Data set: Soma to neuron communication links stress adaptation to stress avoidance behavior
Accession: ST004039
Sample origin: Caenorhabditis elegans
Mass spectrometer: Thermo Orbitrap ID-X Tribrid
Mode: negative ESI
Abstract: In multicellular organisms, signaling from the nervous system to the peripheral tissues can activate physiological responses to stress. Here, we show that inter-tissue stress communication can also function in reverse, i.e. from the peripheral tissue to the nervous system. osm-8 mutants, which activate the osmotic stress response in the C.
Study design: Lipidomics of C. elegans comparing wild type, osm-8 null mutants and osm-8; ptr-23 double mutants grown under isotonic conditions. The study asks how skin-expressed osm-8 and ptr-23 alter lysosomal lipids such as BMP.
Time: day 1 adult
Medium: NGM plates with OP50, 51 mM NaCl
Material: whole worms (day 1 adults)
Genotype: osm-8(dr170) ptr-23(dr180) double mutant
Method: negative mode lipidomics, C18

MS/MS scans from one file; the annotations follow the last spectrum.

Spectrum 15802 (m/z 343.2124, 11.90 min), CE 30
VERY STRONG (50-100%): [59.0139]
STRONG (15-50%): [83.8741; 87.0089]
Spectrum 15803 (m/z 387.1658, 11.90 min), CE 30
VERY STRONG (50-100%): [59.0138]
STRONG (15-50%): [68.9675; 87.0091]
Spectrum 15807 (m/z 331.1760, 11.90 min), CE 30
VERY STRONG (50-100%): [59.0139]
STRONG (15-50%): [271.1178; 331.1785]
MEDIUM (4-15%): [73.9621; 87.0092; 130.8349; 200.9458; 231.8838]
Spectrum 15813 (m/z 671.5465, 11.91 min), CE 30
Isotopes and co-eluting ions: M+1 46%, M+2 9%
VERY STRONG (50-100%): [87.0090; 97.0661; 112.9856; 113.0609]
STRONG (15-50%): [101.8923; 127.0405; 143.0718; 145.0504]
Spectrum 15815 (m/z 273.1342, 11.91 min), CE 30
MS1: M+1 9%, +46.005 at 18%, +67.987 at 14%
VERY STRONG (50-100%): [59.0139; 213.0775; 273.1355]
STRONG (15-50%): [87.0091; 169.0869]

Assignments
15802 (343.2124): The ion is C18H31O6-. Estimated probability 0.92.
Assigned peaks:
m/z 59.0139 C2H3O2-
m/z 87.0089 C3H3O3-
15803 (387.1658): The ion is C18H27O9-.
Assigned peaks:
m/z 59.0138 C2H3O2-
m/z 87.0091 C3H3O3-
15807 (331.1760): The ion is C16H27O7-. Estimated probability 0.98.
Assigned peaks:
m/z 59.0139 C2H3O2-
m/z 87.0092 C3H3O3-
m/z 271.1178 C13H19O6- loss of C3H8O
m/z 331.1785 C16H27O7- (precursor)
15813 (671.5465): Level 4: C39H75O8-.
Assigned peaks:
m/z 87.0090 C3H3O3-
m/z 97.0661 C6H9O-
m/z 113.0609 C6H9O2-
m/z 127.0405 C6H7O3-
m/z 143.0718 C7H11O3-
m/z 145.0504 C6H9O4-
15815 (273.1342): The ion is C13H21O6-.
Assigned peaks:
m/z 59.0139 C2H3O2-
m/z 87.0091 C3H3O3-
m/z 169.0869 C9H13O3-
m/z 213.0775 C10H13O5- loss of C3H8O
m/z 273.1355 C13H21O6- (precursor)
